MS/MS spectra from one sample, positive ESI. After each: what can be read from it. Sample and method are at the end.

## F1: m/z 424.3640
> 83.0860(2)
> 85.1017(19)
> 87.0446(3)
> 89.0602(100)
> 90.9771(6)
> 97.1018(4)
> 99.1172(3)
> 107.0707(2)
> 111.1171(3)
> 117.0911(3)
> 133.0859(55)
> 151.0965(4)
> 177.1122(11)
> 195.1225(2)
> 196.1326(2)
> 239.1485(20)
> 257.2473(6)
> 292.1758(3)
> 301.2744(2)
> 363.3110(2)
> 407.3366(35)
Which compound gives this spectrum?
Laureth-5, CCCCCCCCCCCCOCCOCCOCCOCCOCCO or a close isomer (C22H46O6, [M+NH4]+). Confidence 0.95. Observed at 4.9 min.
Peak formulas, by exact mass: m/z 407.3366 C22H47O6+ (loss of NH3) | m/z 239.1485 C10H23O6+ | m/z 151.0965 C6H15O4+ | m/z 85.1017 C6H13+
Candidates for C22H46O6 [M+NH4]+, with the chance of each: 0.41 Laureth-5, CCCCCCCCCCCCOCCOCCOCCOCCOCCO | 0.59 not listed

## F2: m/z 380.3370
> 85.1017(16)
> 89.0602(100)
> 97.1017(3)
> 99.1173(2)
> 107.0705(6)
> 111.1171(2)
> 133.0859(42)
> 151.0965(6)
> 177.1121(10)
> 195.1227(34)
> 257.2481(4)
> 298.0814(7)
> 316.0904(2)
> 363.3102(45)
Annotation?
3,6,9,12-Tetraoxatetracosan-1-ol, CCCCCCCCCCCCOCCOCCOCCOCCO or a close isomer (C20H42O5, [M+NH4]+). Confidence 0.90. Observed at 5.0 min.
Peak formulas, by exact mass: m/z 363.3102 C20H43O5+ (loss of NH3) | m/z 195.1227 C8H19O5+ | m/z 151.0965 C6H15O4+ | m/z 107.0705 C4H11O3+ | m/z 85.1017 C6H13+
Candidates for C20H42O5 [M+NH4]+, with the chance of each: 0.41 3,6,9,12-Tetraoxatetracosan-1-ol, CCCCCCCCCCCCOCCOCCOCCOCCO | 0.06 2-[2-[2-[2-(3-methylundecoxy)ethoxy]ethoxy]ethoxy]ethanol, CCCCCCCCC(C)CCOCCOCCOCCOCCO | 0.53 not listed

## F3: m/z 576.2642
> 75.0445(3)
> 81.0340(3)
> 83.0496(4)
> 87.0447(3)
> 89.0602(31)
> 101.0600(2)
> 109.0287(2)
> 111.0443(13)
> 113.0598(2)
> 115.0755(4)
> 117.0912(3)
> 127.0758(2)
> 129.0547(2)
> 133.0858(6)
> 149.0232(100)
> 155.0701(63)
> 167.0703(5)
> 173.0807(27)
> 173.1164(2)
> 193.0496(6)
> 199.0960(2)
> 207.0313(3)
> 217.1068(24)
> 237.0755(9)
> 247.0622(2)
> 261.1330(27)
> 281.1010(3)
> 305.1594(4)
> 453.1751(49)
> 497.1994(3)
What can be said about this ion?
Likely formula C26H38O13 ([M+NH4]+, ion C26H42NO13+). Confidence 0.96. Observed at 5.0 min.
Peak formulas, by exact mass: m/z 261.1330 C12H21O6+ | m/z 237.0755 C12H13O5+ | m/z 217.1068 C10H17O5+ | m/z 193.0496 C10H9O4+ | m/z 173.0807 C8H13O4+ | m/z 167.0703 C9H11O3+ | m/z 155.0701 C8H11O3+ | m/z 149.0232 C8H5O3+ | m/z 133.0858 C6H13O3+ | m/z 111.0443 C6H7O2+ | m/z 89.0602 C4H9O2+ | m/z 83.0496 C5H7O+

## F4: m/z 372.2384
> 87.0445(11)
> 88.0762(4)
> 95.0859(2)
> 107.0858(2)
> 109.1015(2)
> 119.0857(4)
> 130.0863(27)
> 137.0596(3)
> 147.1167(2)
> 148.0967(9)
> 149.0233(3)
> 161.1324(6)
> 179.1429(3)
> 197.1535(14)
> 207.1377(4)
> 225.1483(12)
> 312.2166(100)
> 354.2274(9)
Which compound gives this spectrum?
Likely formula C19H33NO6 ([M+H]+, ion C19H34NO6+). Confidence 0.92. Observed at 5.0 min.
Peak formulas, by exact mass: m/z 354.2274 C19H32NO5+ (loss of H2O) | m/z 312.2166 C17H30NO4+ (loss of C2H4O2) | m/z 225.1483 C13H21O3+ | m/z 197.1535 C12H21O2+ | m/z 161.1324 C12H17+ | m/z 148.0967 C6H14NO3+ | m/z 130.0863 C6H12NO2+ | m/z 88.0762 C4H10NO+ | m/z 87.0445 C4H7O2+

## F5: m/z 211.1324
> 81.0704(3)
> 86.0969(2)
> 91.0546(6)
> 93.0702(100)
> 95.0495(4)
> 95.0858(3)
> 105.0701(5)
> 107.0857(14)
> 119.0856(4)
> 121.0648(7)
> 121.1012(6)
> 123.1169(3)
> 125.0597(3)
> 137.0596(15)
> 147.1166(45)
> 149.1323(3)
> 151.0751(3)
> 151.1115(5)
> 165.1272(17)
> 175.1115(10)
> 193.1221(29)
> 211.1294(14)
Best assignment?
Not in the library, but it fragments like Loliolide (CC1(C)CC(O)CC2(C)OC(=O)C=C12) offset by +14.0157 = +CH2. (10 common, 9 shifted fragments) Ion C12H19O3+, neutral C12H18O3. The formula is firmer than the structure. Observed at 5.0 min.
Peak formulas, by exact mass: m/z 193.1221 C12H17O2+ (loss of H2O) | m/z 175.1115 C12H15O+ (loss of 2 H2O) | m/z 165.1272 C11H17O+ (loss of CH2O2) | m/z 151.1115 C10H15O+ (loss of C2H4O2) | m/z 151.0751 C9H11O2+ (loss of C3H8O) | m/z 149.1323 C11H17+ (loss of CH2O3) | m/z 147.1166 C11H15+ (loss of CH2O2 + H2O) | m/z 137.0596 C8H9O2+ (loss of C4H10O) | m/z 123.1169 C9H15+ (loss of C3H4O3) | m/z 121.1012 C9H13+ (loss of C3H6O3) | m/z 121.0648 C8H9O+ (loss of C4H10O2) | m/z 119.0856 C9H11+ (loss of C3H8O3) | m/z 107.0857 C8H11+ | m/z 105.0701 C8H9+ | m/z 95.0858 C7H11+ | m/z 95.0495 C6H7O+ | m/z 93.0702 C7H9+ | m/z 91.0546 C7H7+ | m/z 81.0704 C6H9+

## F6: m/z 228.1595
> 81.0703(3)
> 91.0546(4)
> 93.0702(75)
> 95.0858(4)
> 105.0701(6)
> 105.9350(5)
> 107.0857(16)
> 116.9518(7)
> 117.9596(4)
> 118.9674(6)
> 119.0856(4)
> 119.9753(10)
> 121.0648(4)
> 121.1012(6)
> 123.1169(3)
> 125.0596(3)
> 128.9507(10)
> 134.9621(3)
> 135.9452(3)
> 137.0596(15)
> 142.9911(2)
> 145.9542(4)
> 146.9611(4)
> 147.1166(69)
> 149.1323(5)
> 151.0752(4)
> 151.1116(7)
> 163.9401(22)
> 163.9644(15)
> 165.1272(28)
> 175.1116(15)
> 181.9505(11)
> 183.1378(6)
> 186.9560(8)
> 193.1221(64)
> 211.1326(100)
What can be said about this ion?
The ion is C12H22NO3+. Confidence 1.00. Observed at 5.1 min.
Peak formulas, by exact mass: m/z 211.1326 C12H19O3+ (loss of NH3) | m/z 193.1221 C12H17O2+ (loss of H2O + NH3) | m/z 183.1378 C11H19O2+ (loss of CH3NO) | m/z 175.1116 C12H15O+ (loss of 2 H2O + NH3) | m/z 165.1272 C11H17O+ (loss of CH5NO2) | m/z 151.1116 C10H15O+ (loss of C2H7NO2) | m/z 151.0752 C9H11O2+ (loss of C3H11NO) | m/z 149.1323 C11H17+ (loss of CH5NO3) | m/z 147.1166 C11H15+ (loss of CH7NO3) | m/z 121.1012 C9H13+ | m/z 121.0648 C8H9O+ | m/z 107.0857 C8H11+ | m/z 105.0701 C8H9+ | m/z 93.0702 C7H9+

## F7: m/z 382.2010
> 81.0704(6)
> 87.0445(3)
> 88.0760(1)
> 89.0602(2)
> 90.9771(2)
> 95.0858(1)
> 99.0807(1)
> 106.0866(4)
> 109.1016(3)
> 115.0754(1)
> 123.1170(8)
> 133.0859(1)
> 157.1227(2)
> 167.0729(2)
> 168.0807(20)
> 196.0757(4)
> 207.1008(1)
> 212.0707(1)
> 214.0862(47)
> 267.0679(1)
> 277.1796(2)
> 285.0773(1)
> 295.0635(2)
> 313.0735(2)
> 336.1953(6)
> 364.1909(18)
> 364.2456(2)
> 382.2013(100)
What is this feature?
Likely formula C23H27NO4 ([M+H]+, ion C23H28NO4+). Confidence 0.81. Observed at 5.1 min.
Peak formulas, by exact mass: m/z 382.2013 C23H28NO4+ (precursor) | m/z 364.1909 C23H26NO3+ (loss of H2O) | m/z 336.1953 C22H26NO2+ (loss of CH2O2) | m/z 277.1796 C17H25O3+ | m/z 214.0862 C13H12NO2+ | m/z 196.0757 C13H10NO+ | m/z 168.0807 C12H10N+ | m/z 157.1227 C9H17O2+ | m/z 123.1170 C9H15+ | m/z 109.1016 C8H13+ | m/z 106.0866 C4H12NO2+ | m/z 87.0445 C4H7O2+ | m/z 81.0704 C6H9+

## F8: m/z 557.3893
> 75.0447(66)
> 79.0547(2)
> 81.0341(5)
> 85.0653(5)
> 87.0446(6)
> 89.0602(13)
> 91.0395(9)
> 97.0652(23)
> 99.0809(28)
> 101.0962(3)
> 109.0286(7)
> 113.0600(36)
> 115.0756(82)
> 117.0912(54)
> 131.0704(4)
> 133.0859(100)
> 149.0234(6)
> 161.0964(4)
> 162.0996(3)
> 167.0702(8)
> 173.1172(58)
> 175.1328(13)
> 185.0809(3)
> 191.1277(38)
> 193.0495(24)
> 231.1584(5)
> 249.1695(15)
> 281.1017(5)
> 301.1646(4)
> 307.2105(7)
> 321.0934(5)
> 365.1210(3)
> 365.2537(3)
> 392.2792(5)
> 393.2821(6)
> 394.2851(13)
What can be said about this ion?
Likely formula C27H56O11 ([M+H]+, ion C27H57O11+). Confidence 0.95. Observed at 5.2 min.
Peak formulas, by exact mass: m/z 307.2105 C15H31O6+ | m/z 249.1695 C12H25O5+ | m/z 231.1584 C12H23O4+ | m/z 193.0495 C10H9O4+ | m/z 191.1277 C9H19O4+ | m/z 175.1328 C9H19O3+ | m/z 173.1172 C9H17O3+ | m/z 167.0702 C9H11O3+ | m/z 161.0964 C11H13O+ | m/z 149.0234 C8H5O3+ | m/z 133.0859 C6H13O3+ | m/z 131.0704 C6H11O3+ | m/z 117.0912 C6H13O2+ | m/z 115.0756 C6H11O2+ | m/z 113.0600 C6H9O2+ | m/z 109.0286 C6H5O2+ | m/z 99.0809 C6H11O+ | m/z 97.0652 C6H9O+ | m/z 91.0395 C3H7O3+ | m/z 89.0602 C4H9O2+ | m/z 87.0446 C4H7O2+ | m/z 85.0653 C5H9O+ | m/z 81.0341 C5H5O+ | m/z 75.0447 C3H7O2+

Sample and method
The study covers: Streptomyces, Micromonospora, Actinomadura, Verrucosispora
Acquired on: Q Exactive
Run details: material: bacterial culture crude extract; time: 7 days; strain: PTE-001; extract: ethyl acetate; method: Q Exactive, C18, positive mode; medium: medium A1
Dataset: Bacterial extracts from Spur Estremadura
